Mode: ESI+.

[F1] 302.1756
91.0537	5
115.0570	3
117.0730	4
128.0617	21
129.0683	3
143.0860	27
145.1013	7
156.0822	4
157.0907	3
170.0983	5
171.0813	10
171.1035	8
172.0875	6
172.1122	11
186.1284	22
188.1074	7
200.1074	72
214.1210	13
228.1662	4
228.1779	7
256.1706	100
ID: Ion C18H24NO3+, likely [M+H]+ of C18H23NO3; structure open. Observed at 1503 s.
Peak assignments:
  256.1706: C17H22NO+ (loss of CH2O2)
  200.1074: C13H14NO+
  188.1074: C12H14NO+
  186.1284: C13H16N+
  172.1122: C12H14N+
  171.0813: C12H11O+
  156.0822: C11H10N+
  145.1013: C11H13+
  143.0860: C11H11+
  128.0617: C10H8+•
  91.0537: C7H7+

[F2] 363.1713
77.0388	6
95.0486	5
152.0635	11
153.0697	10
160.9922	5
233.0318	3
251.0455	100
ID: Putatively 2-Ethylhexyl diphenyl phosphate (C20H27O4P, [M+H]+): CCCCC(CC)COP(=O)(Oc1ccccc1)Oc1ccccc1 No standard was run, so an isomer is possible. Observed at 1967 s.
Peak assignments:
  153.0697: C12H9+
  152.0635: C12H8+•
  95.0486: C6H7O+ from *Oc1ccccc1
  77.0388: C6H5+ phenyl

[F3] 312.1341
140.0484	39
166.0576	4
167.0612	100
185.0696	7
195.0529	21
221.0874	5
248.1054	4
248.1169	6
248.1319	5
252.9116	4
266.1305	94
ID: Ion C17H18N3O3+, likely [M+H]+ of C17H17N3O3; structure open. Observed at 1513 s.
Peak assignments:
  266.1305: C16H16N3O+ (loss of CH2O2)
  167.0612: C11H7N2+
Candidates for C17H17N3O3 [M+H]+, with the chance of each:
  50% CC(C)C(NC(=O)c1cc2c(cn1)[nH]c1ccccc12)C(=O)O
  50% something else

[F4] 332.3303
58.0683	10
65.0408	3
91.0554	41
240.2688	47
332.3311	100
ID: Benzyl-dimethyl-tetradecylammonium, CCCCCCCCCCCCCC[N+](C)(C)Cc1ccccc1 or a close isomer (C23H42N, [M]+). Observed at 1868 s.
Peak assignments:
  332.3311: C23H42N+ precursor
  240.2688: C16H34N+ (loss of C7H8)
  91.0554: C7H7+
Candidates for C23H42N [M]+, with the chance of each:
  96% Benzyl-dimethyl-tetradecylammonium, CCCCCCCCCCCCCC[N+](C)(C)Cc1ccccc1
  4% something else

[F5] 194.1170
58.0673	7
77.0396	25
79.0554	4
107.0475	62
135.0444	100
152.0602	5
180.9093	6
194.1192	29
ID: Ion formula C11H16NO2+; adduct and structure open. Observed at 1783 s.
Peak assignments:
  194.1192: C11H16NO2+ precursor
  135.0444: C8H7O2+ (loss of C3H9N)
  77.0396: C6H5+

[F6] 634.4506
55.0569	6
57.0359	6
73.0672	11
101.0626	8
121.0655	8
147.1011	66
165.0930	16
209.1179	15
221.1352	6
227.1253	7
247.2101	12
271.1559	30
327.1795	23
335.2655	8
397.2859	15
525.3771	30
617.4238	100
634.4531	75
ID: Ion C33H64NO10+, likely [M+NH4]+ of C33H60O10; structure open. Observed at 1854 s.
Peak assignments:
  634.4531: C33H64NO10+ precursor
  617.4238: C33H61O10+ (loss of NH3)
  525.3771: C30H53O7+
  397.2859: C22H39NO5+•
  327.1795: C17H27O6+
  271.1559: C14H23O5+
  209.1179: C12H17O3+
  147.1011: C7H15O3+
  121.0655: C8H9O+

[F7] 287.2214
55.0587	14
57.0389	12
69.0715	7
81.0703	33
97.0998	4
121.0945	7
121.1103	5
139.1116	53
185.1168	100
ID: Ion C16H31O4+, likely [M+H]+ of C16H30O4; structure open. Observed at 1923 s.
Peak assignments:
  185.1168: C10H17O3+
  139.1116: C9H15O+
  81.0703: C6H9+

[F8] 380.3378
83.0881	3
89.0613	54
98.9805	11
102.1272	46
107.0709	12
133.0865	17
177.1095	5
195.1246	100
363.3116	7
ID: Ion formula C20H46NO5+; adduct and structure open. Observed at 1932 s.
Peak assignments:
  363.3116: C20H43O5+ (loss of NH3)
  195.1246: C8H19O5+
  107.0709: C4H11O3+

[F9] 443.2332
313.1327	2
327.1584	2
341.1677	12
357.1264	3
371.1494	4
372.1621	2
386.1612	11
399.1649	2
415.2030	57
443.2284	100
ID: Putatively Rhodamine 6g (C28H30N2O3, [M+H]+): CCN=c1cc2oc3cc(NCC)c(C)cc3c(-c3ccccc3C(=O)OCC)c-2cc1C No standard was run, so an isomer is possible. Observed at 1599 s.
Peak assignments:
  415.2030: C26H27N2O3+ (loss of C2H4)
  386.1612: C24H22N2O3+•
  357.1264: C22H17N2O3+ (loss of C6H14)
  341.1677: C23H21N2O+
  313.1327: C21H17N2O+

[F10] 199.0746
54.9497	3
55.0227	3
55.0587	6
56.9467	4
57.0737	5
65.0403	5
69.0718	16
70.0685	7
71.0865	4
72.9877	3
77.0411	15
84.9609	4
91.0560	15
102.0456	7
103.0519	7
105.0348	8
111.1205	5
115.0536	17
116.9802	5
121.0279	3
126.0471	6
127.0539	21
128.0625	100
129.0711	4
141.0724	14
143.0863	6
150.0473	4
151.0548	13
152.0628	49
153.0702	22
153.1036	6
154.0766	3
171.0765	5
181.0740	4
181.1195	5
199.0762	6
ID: Ion C13H11O2+, likely [M+H]+ of C13H10O2; structure open. Observed at 1494 s.
Peak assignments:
  199.0762: C13H11O2+ precursor
  153.0702: C12H9+ (loss of CH2O2)
  152.0628: C12H8+•
  151.0548: C12H7+ (loss of CH4O2)
  143.0863: C11H11+ (loss of C2O2)
  129.0711: C10H9+ (loss of C3H2O2)
  128.0625: C10H8+•
  127.0539: C10H7+ (loss of C3H4O2)
  115.0536: C9H7+ (loss of C4H4O2)
  105.0348: C7H5O+ (loss of C6H6O)

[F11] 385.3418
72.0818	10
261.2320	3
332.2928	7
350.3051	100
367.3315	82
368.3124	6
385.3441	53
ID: Ion C22H45N2O3+, likely [M+H]+ of C22H44N2O3; structure open. Observed at 1464 s.
Peak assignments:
  385.3441: C22H45N2O3+ precursor
  367.3315: C22H43N2O2+ (loss of H2O)
  350.3051: C22H40NO2+ (loss of H2O + NH3)
  72.0818: C4H10N+

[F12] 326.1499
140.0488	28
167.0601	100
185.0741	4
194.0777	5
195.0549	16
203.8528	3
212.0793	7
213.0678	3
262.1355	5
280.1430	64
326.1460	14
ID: Ion C18H20N3O3+, likely [M+H]+ of C18H19N3O3; structure open. Observed at 1643 s.
Peak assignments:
  262.1355: C17H16N3+ (loss of CH2O2 + H2O)
  195.0549: C12H7N2O+
  167.0601: C11H7N2+
  140.0488: C10H6N+
Candidates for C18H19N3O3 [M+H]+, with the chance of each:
  12% CCC(C)C(NC(=O)c1cc2c(cn1)[nH]c1ccccc12)C(=O)O
  9% CCC(C)C(NC(=O)c1nccc2c1[nH]c1ccccc12)C(=O)O (in silico)
  5% CC(C)CC(NC(=O)c1cc2c(cn1)[nH]c1ccccc12)C(=O)O
  74% something else

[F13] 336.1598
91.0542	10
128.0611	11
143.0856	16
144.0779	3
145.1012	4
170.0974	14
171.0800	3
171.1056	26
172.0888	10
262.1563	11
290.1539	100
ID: Ion C21H22NO3+, likely [M+H]+ of C21H21NO3; structure open. Observed at 1536 s.
Peak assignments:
  290.1539: C20H20NO+ (loss of CH2O2)
  171.1056: C12H13N+•
  170.0974: C12H12N+
  143.0856: C11H11+
  91.0542: C7H7+

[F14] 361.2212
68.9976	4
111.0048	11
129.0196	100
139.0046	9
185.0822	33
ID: Level 2: Tributyl citrate | C18H32O7 | [M+H]+ | CCCCOC(=O)CC(O)(CC(=O)OCCCC)C(=O)OCCCC. Observed at 1936 s.
Peak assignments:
  185.0822: C9H13O4+
  129.0196: C5H5O4+
  68.9976: C3HO2+

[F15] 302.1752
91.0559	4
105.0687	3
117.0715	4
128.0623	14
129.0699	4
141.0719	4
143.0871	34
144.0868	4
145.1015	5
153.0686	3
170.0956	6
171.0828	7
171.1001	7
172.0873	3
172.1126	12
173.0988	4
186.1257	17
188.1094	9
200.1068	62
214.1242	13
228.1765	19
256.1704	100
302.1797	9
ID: Ion C18H24NO3+, likely [M+H]+ of C18H23NO3; structure open. Observed at 1528 s.
Peak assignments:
  256.1704: C17H22NO+ (loss of CH2O2)
  228.1765: C16H22N+ (loss of C2H2O3)
  214.1242: C14H16NO+ (loss of C4H8O2)
  200.1068: C13H14NO+
  172.1126: C12H14N+
  145.1015: C11H13+
  143.0871: C11H11+
  129.0699: C10H9+
  128.0623: C10H8+•

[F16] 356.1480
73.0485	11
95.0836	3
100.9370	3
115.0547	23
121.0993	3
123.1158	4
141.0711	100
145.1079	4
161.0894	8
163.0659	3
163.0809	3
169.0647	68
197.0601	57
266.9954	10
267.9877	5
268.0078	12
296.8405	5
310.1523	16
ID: Ion formula C20H22NO5+; adduct and structure open. Observed at 1495 s.
Peak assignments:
  197.0601: C13H9O2+
  169.0647: C12H9O+
  141.0711: C11H9+
  115.0547: C9H7+

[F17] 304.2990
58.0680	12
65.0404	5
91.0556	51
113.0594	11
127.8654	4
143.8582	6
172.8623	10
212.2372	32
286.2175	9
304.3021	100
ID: Benzododecinium, CCCCCCCCCCCC[N+](C)(C)Cc1ccccc1 or a close isomer (C21H38N, [M]+). Observed at 1883 s.
Peak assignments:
  304.3021: C21H38N+ precursor
  212.2372: C14H30N+ (loss of C7H8)
  91.0556: C7H7+
Candidates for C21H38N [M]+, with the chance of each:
  47% Benzododecinium, CCCCCCCCCCCC[N+](C)(C)Cc1ccccc1
  53% something else

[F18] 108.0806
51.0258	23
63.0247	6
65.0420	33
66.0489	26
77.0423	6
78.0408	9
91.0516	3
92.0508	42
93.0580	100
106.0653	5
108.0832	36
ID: Ion formula C7H10N+; adduct and structure open. Observed at 1879 s.
Peak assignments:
  93.0580: C6H7N+•
  92.0508: C6H6N+ (loss of CH4)

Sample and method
Source given for the study: vinegar
Instrument: Agilent 5977B,  TripleTOF5600
This injection: material: commercial vinegar
Data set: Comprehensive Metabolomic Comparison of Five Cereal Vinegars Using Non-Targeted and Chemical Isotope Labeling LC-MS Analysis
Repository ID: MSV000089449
